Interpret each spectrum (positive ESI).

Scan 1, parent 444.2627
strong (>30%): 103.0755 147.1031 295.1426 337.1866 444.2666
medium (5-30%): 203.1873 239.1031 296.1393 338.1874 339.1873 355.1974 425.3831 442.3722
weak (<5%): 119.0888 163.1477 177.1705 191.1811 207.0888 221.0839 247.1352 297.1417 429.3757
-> Not annotated. RT 699 s.

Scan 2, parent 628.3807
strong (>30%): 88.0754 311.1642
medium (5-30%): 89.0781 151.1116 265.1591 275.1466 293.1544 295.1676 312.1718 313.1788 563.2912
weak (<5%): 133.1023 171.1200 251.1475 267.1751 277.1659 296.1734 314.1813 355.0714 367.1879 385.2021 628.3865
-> No annotation. RT 690 s.

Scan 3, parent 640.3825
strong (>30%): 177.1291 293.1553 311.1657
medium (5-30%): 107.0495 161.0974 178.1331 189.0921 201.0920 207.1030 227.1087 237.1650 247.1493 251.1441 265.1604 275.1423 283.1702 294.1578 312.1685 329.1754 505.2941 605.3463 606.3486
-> C37H54NO8+; most likely C37H50O8 as [M+NH4]+. No structure assigned. Confidence 0.99. RT 725 s.
Annotated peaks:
m/z 107.0495 C7H7O+
m/z 161.0974 C11H13O+
m/z 177.1291 C12H17O+
m/z 189.0921 C12H13O2+
m/z 201.0920 C13H13O2+
m/z 207.1030 C12H15O3+
m/z 227.1087 C15H15O2+
m/z 237.1650 C18H21+
m/z 247.1493 C19H19+
m/z 251.1441 C18H19O+
m/z 265.1604 C19H21O+
m/z 275.1423 C20H19O+
m/z 283.1702 C19H23O2+
m/z 293.1553 C20H21O2+
m/z 329.1754 C20H25O4+
m/z 505.2941 C32H41O5+ loss of C5H13NO3
m/z 605.3463 C37H49O7+ loss of H2O + NH3

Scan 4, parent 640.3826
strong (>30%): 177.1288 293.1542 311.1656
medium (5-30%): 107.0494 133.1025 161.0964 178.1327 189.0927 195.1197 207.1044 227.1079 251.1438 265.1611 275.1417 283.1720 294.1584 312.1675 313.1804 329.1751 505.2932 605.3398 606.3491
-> C37H54NO8+; most likely C37H50O8 as [M+NH4]+. No structure assigned. Class: Prenol lipids. Confidence 0.98. RT 728 s.
Annotated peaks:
m/z 107.0494 C7H7O+
m/z 133.1025 C10H13+
m/z 161.0964 C11H13O+
m/z 177.1288 C12H17O+
m/z 189.0927 C12H13O2+
m/z 227.1079 C15H15O2+
m/z 251.1438 C18H19O+
m/z 275.1417 C20H19O+
m/z 293.1542 C20H21O2+
m/z 311.1656 C20H23O3+
m/z 313.1804 C20H25O3+
m/z 329.1751 C20H25O4+
m/z 505.2932 C32H41O5+ loss of C5H13NO3
m/z 605.3398 C37H49O7+ loss of H2O + NH3

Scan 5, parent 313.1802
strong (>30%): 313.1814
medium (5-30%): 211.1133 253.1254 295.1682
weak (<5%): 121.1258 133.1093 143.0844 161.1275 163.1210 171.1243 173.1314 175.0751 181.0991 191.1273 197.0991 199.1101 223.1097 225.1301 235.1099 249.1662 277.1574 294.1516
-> Composition C20H25O3+; not identified further. Confidence 0.94. RT 735 s.
Annotated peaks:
m/z 143.0844 C11H11+ loss of C9H14O3
m/z 173.1314 C13H17+ loss of C7H8O3
m/z 175.0751 C11H11O2+ loss of C9H14O
m/z 181.0991 C14H13+ loss of C6H12O3
m/z 199.1101 C14H15O+ loss of C6H10O2
m/z 211.1133 C15H15O+ loss of C5H10O2
m/z 223.1097 C16H15O+ loss of C4H10O2
m/z 235.1099 C17H15O+ loss of C3H10O2
m/z 249.1662 C19H21+ loss of CH2O2 + H2O
m/z 277.1574 C20H21O+ loss of 2 H2O
m/z 295.1682 C20H23O2+ loss of H2O
m/z 313.1814 C20H25O3+ precursor

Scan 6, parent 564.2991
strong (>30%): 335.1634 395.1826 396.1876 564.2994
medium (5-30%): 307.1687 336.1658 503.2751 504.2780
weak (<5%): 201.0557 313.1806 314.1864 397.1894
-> Unknown. RT 686 s.

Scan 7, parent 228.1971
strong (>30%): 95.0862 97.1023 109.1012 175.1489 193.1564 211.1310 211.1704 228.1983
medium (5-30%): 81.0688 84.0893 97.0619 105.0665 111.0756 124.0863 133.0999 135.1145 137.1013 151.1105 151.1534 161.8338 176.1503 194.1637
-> Composition C13H26NO2+; not identified further. Confidence 0.95. RT 729 s.
Annotated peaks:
m/z 81.0688 C6H9+ loss of C7H17NO2
m/z 95.0862 C7H11+ loss of C6H15NO2
m/z 97.1023 C7H13+ loss of C6H13NO2
m/z 109.1012 C8H13+ loss of C5H13NO2
m/z 133.0999 C10H13+ loss of C3H13NO2
m/z 151.1105 C10H15O+ loss of C3H11NO
m/z 175.1489 C13H19+ loss of 2 H2O + NH3
m/z 193.1564 C13H21O+ loss of H2O + NH3
m/z 211.1704 C13H23O2+ loss of NH3

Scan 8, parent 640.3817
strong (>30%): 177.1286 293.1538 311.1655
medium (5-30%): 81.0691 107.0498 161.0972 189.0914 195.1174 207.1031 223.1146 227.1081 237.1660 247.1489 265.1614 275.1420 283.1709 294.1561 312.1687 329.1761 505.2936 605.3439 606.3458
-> C37H54NO8+; most likely C37H50O8 as [M+NH4]+. No structure assigned. Confidence 0.99. RT 721 s.
Annotated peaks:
m/z 81.0691 C6H9+
m/z 107.0498 C7H7O+
m/z 161.0972 C11H13O+
m/z 177.1286 C12H17O+
m/z 189.0914 C12H13O2+
m/z 195.1174 C15H15+
m/z 207.1031 C12H15O3+
m/z 223.1146 C9H19O6+
m/z 227.1081 C15H15O2+
m/z 237.1660 C18H21+
m/z 247.1489 C19H19+
m/z 265.1614 C12H25O6+
m/z 275.1420 C20H19O+
m/z 283.1709 C19H23O2+
m/z 293.1538 C20H21O2+
m/z 311.1655 C20H23O3+
m/z 329.1761 C20H25O4+
m/z 505.2936 C32H41O5+ loss of C5H13NO3
m/z 605.3439 C37H49O7+ loss of H2O + NH3

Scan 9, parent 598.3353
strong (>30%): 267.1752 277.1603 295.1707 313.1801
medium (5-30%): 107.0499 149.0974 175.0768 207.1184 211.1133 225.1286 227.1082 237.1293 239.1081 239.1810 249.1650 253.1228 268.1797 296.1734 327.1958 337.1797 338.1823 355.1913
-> C34H48NO8+; most likely C34H44O8 as [M+NH4]+. No structure assigned. Confidence 0.99. RT 708 s.
Annotated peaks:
m/z 107.0499 C7H7O+
m/z 149.0974 C10H13O+
m/z 175.0768 C11H11O2+
m/z 207.1184 C16H15+
m/z 211.1133 C15H15O+
m/z 225.1286 C16H17O+
m/z 227.1082 C15H15O2+
m/z 237.1293 C17H17O+
m/z 239.1081 C16H15O2+
m/z 239.1810 C18H23+
m/z 249.1650 C19H21+
m/z 253.1228 C17H17O2+
m/z 267.1752 C19H23O+
m/z 277.1603 C20H21O+
m/z 295.1707 C20H23O2+
m/z 313.1801 C20H25O3+
m/z 327.1958 C21H27O3+
m/z 337.1797 C22H25O3+
m/z 355.1913 C22H27O4+

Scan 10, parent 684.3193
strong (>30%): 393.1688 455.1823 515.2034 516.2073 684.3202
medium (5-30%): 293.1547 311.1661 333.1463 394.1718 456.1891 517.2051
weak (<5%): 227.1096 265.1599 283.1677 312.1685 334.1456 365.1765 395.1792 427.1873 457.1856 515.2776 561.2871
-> No annotation. RT 738 s.

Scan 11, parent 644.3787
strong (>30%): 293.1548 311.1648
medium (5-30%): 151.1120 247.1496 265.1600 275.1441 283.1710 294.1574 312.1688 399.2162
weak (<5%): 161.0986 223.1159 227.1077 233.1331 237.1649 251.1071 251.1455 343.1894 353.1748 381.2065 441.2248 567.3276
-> C36H54NO9+; most likely C36H50O9 as [M+NH4]+. No structure assigned. Class: Prenol lipids. Confidence 0.98. RT 716 s.
Annotated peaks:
m/z 151.1120 C10H15O+
m/z 223.1159 C9H19O6+
m/z 227.1077 C15H15O2+
m/z 233.1331 C18H17+
m/z 237.1649 C18H21+
m/z 247.1496 C19H19+
m/z 265.1600 C19H21O+
m/z 275.1441 C20H19O+
m/z 283.1710 C19H23O2+
m/z 293.1548 C20H21O2+
m/z 311.1648 C20H23O3+
m/z 343.1894 C21H27O4+
m/z 399.2162 C24H31O5+
m/z 567.3276 C34H47O7+ loss of C2H7NO2

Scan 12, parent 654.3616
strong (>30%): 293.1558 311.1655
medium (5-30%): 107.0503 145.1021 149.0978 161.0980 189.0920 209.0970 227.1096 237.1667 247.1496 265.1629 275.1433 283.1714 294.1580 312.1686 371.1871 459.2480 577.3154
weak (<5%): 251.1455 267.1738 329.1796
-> C37H52NO9+; most likely C37H48O9 as [M+NH4]+. No structure assigned. Confidence 0.99. RT 698 s.
Annotated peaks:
m/z 107.0503 C7H7O+
m/z 145.1021 C11H13+
m/z 189.0920 C12H13O2+
m/z 209.0970 C15H13O+
m/z 227.1096 C8H19O7+
m/z 237.1667 C11H25O5+
m/z 247.1496 C19H19+
m/z 265.1629 C12H25O6+
m/z 267.1738 C19H23O+
m/z 275.1433 C20H19O+
m/z 311.1655 C20H23O3+
m/z 329.1796 C13H29O9+
m/z 459.2480 C30H35O4+ loss of C7H17NO5
m/z 577.3154 C35H45O7+ loss of C2H7NO2

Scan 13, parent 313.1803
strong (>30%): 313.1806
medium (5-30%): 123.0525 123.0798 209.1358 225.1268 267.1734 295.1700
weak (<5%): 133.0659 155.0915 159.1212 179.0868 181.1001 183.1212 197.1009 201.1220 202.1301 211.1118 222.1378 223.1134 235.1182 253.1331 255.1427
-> Composition C20H25O3+; not identified further. Confidence 0.96. RT 734 s.
Annotated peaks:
m/z 123.0798 C8H11O+ loss of C12H14O2
m/z 133.0659 C9H9O+ loss of C11H16O2
m/z 179.0868 C14H11+ loss of C6H14O3
m/z 181.1001 C14H13+ loss of C6H12O3
m/z 211.1118 C15H15O+ loss of C5H10O2
m/z 223.1134 C16H15O+ loss of C4H10O2
m/z 225.1268 C16H17O+ loss of C4H8O2
m/z 267.1734 C19H23O+ loss of CH2O2
m/z 295.1700 C20H23O2+ loss of H2O
m/z 313.1806 C20H25O3+ precursor

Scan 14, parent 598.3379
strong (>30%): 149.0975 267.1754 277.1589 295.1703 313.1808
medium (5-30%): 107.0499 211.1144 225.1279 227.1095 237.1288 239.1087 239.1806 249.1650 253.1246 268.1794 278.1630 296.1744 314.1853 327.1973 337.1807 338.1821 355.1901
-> C34H48NO8+; most likely C34H44O8 as [M+NH4]+. No structure assigned. Confidence 0.99. RT 723 s.
Annotated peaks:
m/z 107.0499 C7H7O+
m/z 149.0975 C10H13O+
m/z 225.1279 C16H17O+
m/z 227.1095 C8H19O7+
m/z 237.1288 C17H17O+
m/z 239.1087 C16H15O2+
m/z 239.1806 C18H23+
m/z 249.1650 C19H21+
m/z 267.1754 C19H23O+
m/z 277.1589 C20H21O+
m/z 295.1703 C20H23O2+
m/z 313.1808 C20H25O3+
m/z 337.1807 C22H25O3+
m/z 355.1901 C22H27O4+

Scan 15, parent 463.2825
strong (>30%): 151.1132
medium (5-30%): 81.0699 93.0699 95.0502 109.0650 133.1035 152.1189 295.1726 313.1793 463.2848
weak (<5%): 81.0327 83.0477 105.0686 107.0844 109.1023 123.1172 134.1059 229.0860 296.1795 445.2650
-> Not annotated. RT 690 s.

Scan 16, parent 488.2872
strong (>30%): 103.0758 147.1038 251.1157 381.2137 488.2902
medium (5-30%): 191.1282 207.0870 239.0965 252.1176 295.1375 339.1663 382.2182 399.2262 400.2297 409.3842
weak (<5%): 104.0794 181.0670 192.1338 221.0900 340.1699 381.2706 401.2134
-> Unknown. RT 687 s.

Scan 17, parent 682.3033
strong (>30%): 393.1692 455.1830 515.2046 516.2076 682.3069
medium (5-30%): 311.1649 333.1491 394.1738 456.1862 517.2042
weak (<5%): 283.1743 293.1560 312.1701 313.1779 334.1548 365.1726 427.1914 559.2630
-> No annotation. RT 702 s.

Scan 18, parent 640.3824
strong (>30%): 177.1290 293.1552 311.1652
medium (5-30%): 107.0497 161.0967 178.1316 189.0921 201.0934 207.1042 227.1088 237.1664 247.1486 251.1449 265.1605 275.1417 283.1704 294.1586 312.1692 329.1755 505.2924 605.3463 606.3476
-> C37H54NO8+; most likely C37H50O8 as [M+NH4]+. No structure assigned. Confidence 0.99. RT 726 s.
Annotated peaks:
m/z 107.0497 C7H7O+
m/z 161.0967 C11H13O+
m/z 177.1290 C12H17O+
m/z 189.0921 C12H13O2+
m/z 227.1088 C15H15O2+
m/z 237.1664 C11H25O5+
m/z 247.1486 C19H19+
m/z 251.1449 C18H19O+
m/z 265.1605 C19H21O+
m/z 275.1417 C20H19O+
m/z 283.1704 C19H23O2+
m/z 293.1552 C20H21O2+
m/z 311.1652 C20H23O3+
m/z 329.1755 C20H25O4+
m/z 505.2924 C32H41O5+ loss of C5H13NO3
m/z 605.3463 C37H49O7+ loss of H2O + NH3

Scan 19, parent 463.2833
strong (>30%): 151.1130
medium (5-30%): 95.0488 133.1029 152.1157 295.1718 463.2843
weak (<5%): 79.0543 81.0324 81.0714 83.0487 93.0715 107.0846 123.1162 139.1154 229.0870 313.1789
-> Unassigned. RT 689 s.

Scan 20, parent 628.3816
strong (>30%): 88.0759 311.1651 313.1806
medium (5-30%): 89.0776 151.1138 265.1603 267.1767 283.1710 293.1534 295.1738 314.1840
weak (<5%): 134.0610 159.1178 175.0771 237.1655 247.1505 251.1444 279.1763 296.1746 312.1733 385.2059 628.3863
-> No confident match or formula. RT 688 s.

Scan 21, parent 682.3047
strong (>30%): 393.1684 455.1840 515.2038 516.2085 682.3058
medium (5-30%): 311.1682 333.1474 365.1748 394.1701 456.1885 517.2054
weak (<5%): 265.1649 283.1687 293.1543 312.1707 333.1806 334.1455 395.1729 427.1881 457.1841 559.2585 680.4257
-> Unknown. RT 701 s.

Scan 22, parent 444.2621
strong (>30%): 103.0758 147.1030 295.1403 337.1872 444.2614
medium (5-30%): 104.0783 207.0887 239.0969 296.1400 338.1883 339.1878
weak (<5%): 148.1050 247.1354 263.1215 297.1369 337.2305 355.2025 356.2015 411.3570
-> Unassigned. RT 696 s.

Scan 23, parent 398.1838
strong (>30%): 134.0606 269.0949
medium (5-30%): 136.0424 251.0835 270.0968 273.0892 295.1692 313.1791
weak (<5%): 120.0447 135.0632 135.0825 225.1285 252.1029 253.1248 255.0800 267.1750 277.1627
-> No confident match or formula. RT 687 s.

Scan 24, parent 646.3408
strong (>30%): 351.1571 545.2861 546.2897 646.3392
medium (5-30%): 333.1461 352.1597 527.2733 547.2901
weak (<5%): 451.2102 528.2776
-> No confident match or formula. RT 724 s.

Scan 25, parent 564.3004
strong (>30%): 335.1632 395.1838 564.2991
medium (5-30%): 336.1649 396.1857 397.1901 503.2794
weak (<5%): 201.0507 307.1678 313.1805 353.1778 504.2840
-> No confident match or formula. RT 684 s.

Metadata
Instrument: Maxis II q-TOF
Preparation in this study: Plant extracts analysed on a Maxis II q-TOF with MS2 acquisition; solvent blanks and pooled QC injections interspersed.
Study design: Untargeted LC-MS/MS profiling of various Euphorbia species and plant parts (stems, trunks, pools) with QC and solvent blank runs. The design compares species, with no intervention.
Run type: pooled QC
Study: Various plant parts
Repository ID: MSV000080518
